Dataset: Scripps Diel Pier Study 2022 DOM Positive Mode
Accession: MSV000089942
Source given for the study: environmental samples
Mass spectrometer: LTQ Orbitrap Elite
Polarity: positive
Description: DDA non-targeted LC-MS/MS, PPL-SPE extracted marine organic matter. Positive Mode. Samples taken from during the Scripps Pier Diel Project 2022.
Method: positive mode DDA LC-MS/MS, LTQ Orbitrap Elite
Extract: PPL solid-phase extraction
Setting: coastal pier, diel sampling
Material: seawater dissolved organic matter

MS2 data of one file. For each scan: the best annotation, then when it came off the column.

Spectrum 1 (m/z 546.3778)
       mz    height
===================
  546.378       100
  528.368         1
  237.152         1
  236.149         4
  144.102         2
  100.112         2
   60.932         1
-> LDGTS 22:6, C32H51NO6, [M+H]+; lyso-DGTS or lyso-DGTA betaine lipid by its class-specific fragments. Elutes at 9.1 min.
Assigned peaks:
100.112: C6H14N+
144.102: C7H14NO2+
236.149: C10H22NO5+
546.378: C32H52NO6+ precursor

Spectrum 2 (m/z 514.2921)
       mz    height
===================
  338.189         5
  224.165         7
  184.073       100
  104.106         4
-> Fragments are those of a lysophosphatidylcholine. Mass fits LPC 18:5, C26H44NO7P, as [M+H]+. Elutes at 8.3 min.
Assigned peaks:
184.073: C5H15NO4P+

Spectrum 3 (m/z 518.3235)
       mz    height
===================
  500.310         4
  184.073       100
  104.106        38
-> LPC 18:3, C26H48NO7P, [M+H]+; lysophosphatidylcholine by its class-specific fragments. Elutes at 8.8 min.
Assigned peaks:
104.106: C5H14NO+
184.073: C5H15NO4P+
500.310: C26H47NO6P+ (H2O lost)

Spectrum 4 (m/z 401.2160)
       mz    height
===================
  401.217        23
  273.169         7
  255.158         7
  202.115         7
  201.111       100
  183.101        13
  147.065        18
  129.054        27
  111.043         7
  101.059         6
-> Composition C20H33O8+; not identified further. Class: Carboxylic acids and derivatives. (p = 1.00). Elutes at 8.8 min.
Assigned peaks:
101.059: C5H9O2+
111.043: C6H7O2+
129.054: C6H9O3+
147.065: C6H11O4+
183.101: C10H15O3+
201.111: C10H17O4+
255.158: C14H23O4+
273.169: C14H25O5+
401.217: C20H33O8+ precursor

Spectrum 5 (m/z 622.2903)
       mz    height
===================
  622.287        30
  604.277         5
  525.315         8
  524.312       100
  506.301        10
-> Level 4: C36H42F2NO4P | [M+H]+. Elutes at 9.4 min.
Assigned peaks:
604.277: C36H41F2NO3P+ (H2O lost)
622.287: C36H43F2NO4P+ precursor

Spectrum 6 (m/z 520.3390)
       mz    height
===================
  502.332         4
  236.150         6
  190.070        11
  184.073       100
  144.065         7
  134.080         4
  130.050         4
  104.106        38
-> [M+H]+ of LPC 18:2, C26H50NO7P (rule-based lipid annotation). Elutes at 9.2 min.
Assigned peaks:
104.106: C5H14NO+
130.050: C5H8NO3+
144.065: C6H10NO3+
184.073: C5H15NO4P+

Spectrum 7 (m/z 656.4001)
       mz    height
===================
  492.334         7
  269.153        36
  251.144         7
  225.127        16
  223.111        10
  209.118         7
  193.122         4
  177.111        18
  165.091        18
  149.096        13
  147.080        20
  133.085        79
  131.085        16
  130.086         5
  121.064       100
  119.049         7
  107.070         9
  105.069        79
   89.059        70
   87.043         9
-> C34H58NO11+; most likely C34H54O11 as [M+NH4]+. No structure assigned. (p = 0.96). Elutes at 8.7 min.
Structure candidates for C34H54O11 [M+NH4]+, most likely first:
CC(c1ccccc1)c1ccc(OCCOCCOCCOCCOCCOCCOCCOCCOCCOCCO)cc1 (in silico) (0.08)
CC(c1ccccc1)c1ccccc1OCCOCCOCCOCCOCCOCCOCCOCCOCCOCCO (in silico) (0.03)
none of these (0.89)
Assigned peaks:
87.043: C4H7O2+
89.059: C4H9O2+
105.069: C8H9+
107.070: C4H11O3+
119.049: C8H7O+
121.064: C8H9O+
131.085: C10H11+
133.085: C6H13O3+
147.080: C10H11O+
149.096: C10H13O+
165.091: C10H13O2+
177.111: C8H17O4+
223.111: C16H15O+
225.127: C16H17O+
269.153: C18H21O2+

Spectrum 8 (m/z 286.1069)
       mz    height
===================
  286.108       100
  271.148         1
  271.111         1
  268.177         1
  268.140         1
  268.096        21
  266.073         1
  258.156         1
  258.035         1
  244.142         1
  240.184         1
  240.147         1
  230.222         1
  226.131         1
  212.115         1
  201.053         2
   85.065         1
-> C16H16NO4+; most likely C16H15NO4 as [M+H]+. No structure assigned. (p = 0.93). Elutes at 8.5 min.
Structure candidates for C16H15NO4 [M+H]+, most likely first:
Coumarin 343, O=C(O)c1cc2cc3c4c(c2oc1=O)CCCN4CCC3 (0.40)
O=C1c2cc3c(cc2C2=CC(O)CC4CCN1C24)OCO3 (0.14)
none of these (0.46)
Assigned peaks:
85.065: C5H9O+
201.053: C12H9O3+ (C4H7NO lost)
268.096: C16H14NO3+ (H2O lost)
286.108: C16H16NO4+ precursor

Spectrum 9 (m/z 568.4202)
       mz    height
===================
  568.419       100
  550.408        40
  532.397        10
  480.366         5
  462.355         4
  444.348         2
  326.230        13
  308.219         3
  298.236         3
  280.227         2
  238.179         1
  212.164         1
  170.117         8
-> Best ion formula, uncertain: C32H58NO7+. (p = 0.82). Elutes at 7.9 min.
Assigned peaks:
170.117: C9H16NO2+
298.236: C17H32NO3+
308.219: C18H30NO3+
326.230: C18H32NO4+
462.355: C28H48NO4+
480.366: C28H50NO5+ (C4H8O2 lost)
532.397: C32H54NO5+ (2 H2O lost)
550.408: C32H56NO6+ (H2O lost)
568.419: C32H58NO7+ precursor

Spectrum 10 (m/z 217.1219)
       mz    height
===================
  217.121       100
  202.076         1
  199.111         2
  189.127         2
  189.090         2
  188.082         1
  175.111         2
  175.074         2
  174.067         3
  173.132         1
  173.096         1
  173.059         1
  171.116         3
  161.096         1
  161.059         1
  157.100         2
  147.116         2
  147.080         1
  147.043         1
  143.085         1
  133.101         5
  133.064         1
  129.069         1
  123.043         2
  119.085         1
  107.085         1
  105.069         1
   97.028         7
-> Composition C14H17O2+; not identified further. (p = 1.00). Elutes at 8.6 min.
Assigned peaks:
97.028: C5H5O2+
105.069: C8H9+
107.085: C8H11+
119.085: C9H11+ (C5H6O2 lost)
123.043: C7H7O2+ (C7H10 lost)
129.069: C10H9+ (C4H8O2 lost)
133.064: C9H9O+ (C5H8O lost)
133.101: C10H13+ (C4H4O2 lost)
143.085: C11H11+ (C3H6O2 lost)
147.043: C9H7O2+ (C5H10 lost)
147.080: C10H11O+ (C4H6O lost)
147.116: C11H15+ (C3H2O2 lost)
157.100: C12H13+ (C2H4O2 lost)
161.059: C10H9O2+ (C4H8 lost)
161.096: C11H13O+ (C3H4O lost)
171.116: C13H15+ (CH2O2 lost)
173.059: C11H9O2+ (C3H8 lost)
173.096: C12H13O+ (C2H4O lost)
173.132: C13H17+ (CO2 lost)
174.067: C11H10O2+•
175.074: C11H11O2+ (C3H6 lost)
175.111: C12H15O+ (C2H2O lost)
188.082: C12H12O2+•
189.090: C12H13O2+ (C2H4 lost)
189.127: C13H17O+ (CO lost)
199.111: C14H15O+ (H2O lost)
217.121: C14H17O2+ precursor

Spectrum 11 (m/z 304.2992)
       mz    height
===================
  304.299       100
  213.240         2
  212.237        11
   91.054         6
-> Benzododecinium, CCCCCCCCCCCC[N+](C)(C)Cc1ccccc1 or a close isomer (C21H38N, [M]+). Class: Benzene and substituted derivatives. (p = 0.97). Elutes at 8.9 min.
Structure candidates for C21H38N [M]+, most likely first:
Benzododecinium, CCCCCCCCCCCC[N+](C)(C)Cc1ccccc1 (0.97)
none of these (0.03)
Assigned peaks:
91.054: C7H7+
212.237: C14H30N+ (C7H8 lost)
304.299: C21H38N+ precursor

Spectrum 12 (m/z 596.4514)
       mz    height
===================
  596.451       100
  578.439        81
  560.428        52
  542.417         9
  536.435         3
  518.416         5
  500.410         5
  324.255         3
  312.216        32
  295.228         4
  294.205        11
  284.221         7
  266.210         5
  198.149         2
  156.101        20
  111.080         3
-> Composition C34H62NO7+; not identified further. (p = 0.91). Elutes at 8.7 min.
Assigned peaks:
156.101: C8H14NO2+
266.210: C16H28NO2+
284.221: C16H30NO3+
294.205: C17H28NO3+
312.216: C17H30NO4+
518.416: C32H56NO4+ (C2H6O3 lost)
542.417: C34H56NO4+ (3 H2O lost)
560.428: C34H58NO5+ (2 H2O lost)
578.439: C34H60NO6+ (H2O lost)
596.451: C34H62NO7+ precursor

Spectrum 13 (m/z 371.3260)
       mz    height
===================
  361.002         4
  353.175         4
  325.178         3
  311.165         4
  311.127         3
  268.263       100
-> Composition C21H43N2O3+; not identified further. (p = 0.99). Elutes at 8.6 min.
Structure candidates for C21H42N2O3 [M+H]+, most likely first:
Myristamidopropyl betaine, CCCCCCCCCCCCCC(=O)NCCC[N+](C)(C)CC(=O)[O-] (0.30)
none of these (0.70)
Assigned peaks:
268.263: C17H34NO+

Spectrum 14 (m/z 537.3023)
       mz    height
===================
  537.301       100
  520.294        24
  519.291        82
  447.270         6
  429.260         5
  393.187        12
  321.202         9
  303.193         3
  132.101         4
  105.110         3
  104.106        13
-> C27H46NaO9+; most likely C27H46O9 as [M+Na]+. No structure assigned. (p = 0.97). Elutes at 8.7 min.
Assigned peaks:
321.202: C17H30NaO4+
393.187: C19H30NaO7+
447.270: C24H40NaO6+ (C3H6O3 lost)
519.291: C27H44NaO8+ (H2O lost)
537.301: C27H46NaO9+ precursor

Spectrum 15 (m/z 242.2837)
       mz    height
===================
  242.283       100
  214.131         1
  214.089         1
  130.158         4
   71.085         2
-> Composition C16H36N+; not identified further. Class: Organonitrogen compounds. (p = 1.00). Elutes at 8.1 min.
Assigned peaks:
71.085: C5H11+
130.158: C8H20N+
242.283: C16H36N+ precursor

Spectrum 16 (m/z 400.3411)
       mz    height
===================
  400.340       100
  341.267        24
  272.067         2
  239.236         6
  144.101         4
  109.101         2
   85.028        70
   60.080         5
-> Composition C23H46NO4+; not identified further. Class: Fatty Acyls. (p = 1.00). Elutes at 9.3 min.
Assigned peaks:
60.080: C3H10N+
85.028: C4H5O2+
144.101: C7H14NO2+
239.236: C16H31O+
341.267: C20H37O4+ (C3H9N lost)
400.340: C23H46NO4+ precursor

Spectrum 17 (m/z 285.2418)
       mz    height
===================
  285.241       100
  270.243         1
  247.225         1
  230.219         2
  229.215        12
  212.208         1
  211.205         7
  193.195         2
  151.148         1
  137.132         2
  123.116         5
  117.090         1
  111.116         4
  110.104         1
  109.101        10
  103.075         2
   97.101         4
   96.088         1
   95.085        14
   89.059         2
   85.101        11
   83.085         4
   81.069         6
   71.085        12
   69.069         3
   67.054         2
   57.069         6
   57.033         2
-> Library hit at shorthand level: MG 14:0 | C17H34O4 | [M+H-H2O]+. Branching and the place of the chain on the backbone are not determined. Compound class: monoacylglycerol. Elutes at 9.2 min.
Assigned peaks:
57.033: C3H5O+
57.069: C4H9+
67.054: C5H7+
69.069: C5H9+
71.085: C5H11+
81.069: C6H9+
83.085: C6H11+
85.101: C6H13+
95.085: C7H11+
97.101: C7H13+
103.075: C5H11O2+
109.101: C8H13+
111.116: C8H15+
123.116: C9H15+
137.132: C10H17+
193.195: C14H25+ (C3H8O3 lost)
211.205: C14H27O+ (C3H6O2 lost)
229.215: C14H29O2+ (C3H4O lost)
285.241: C17H33O3+ precursor

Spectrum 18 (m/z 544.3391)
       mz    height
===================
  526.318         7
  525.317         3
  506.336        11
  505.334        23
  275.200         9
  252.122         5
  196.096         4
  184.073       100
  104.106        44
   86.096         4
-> LPC 20:4, C28H50NO7P, [M+H]+; lysophosphatidylcholine by its class-specific fragments. Elutes at 9.2 min.
Assigned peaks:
104.106: C5H14NO+
184.073: C5H15NO4P+
252.122: C13H18NO4+
275.200: C18H27O2+

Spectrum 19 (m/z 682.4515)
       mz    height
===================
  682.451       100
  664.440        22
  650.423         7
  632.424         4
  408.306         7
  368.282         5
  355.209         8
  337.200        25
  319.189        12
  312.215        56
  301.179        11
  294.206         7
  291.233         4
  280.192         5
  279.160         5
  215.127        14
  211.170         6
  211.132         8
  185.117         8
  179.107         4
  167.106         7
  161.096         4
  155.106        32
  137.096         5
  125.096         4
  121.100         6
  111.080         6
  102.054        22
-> Ion C37H64NO10+; neutral C37H63NO10, RDBE 7; structure open. Elutes at 8.2 min.
Assigned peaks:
102.054: C4H8NO2+
111.080: C7H11O+
121.100: C9H13+
125.096: C8H13O+
137.096: C9H13O+
155.106: C9H15O2+
167.106: C10H15O2+
179.107: C11H15O2+
185.117: C10H17O3+
211.132: C12H19O3+
215.127: C11H19O4+
294.206: C17H28NO3+
301.179: C19H25O3+
312.215: C17H30NO4+
319.189: C19H27O4+
337.200: C19H29O5+
355.209: C19H31O6+
650.423: C36H60NO9+ (CH4O lost)
664.440: C37H62NO9+ (H2O lost)
682.451: C37H64NO10+ precursor

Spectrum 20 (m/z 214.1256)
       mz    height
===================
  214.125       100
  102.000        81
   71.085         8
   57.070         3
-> [M+H]+ of C11H19NOS: Octhilinone, CCCCCCCCn1sccc1=O. (p = 0.97). Elutes at 8.4 min.
Structure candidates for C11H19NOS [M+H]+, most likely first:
Octhilinone, CCCCCCCCn1sccc1=O (0.97)
none of these (0.03)
Assigned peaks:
71.085: C5H11+
102.000: C3H4NOS+
214.125: C11H20NOS+ precursor
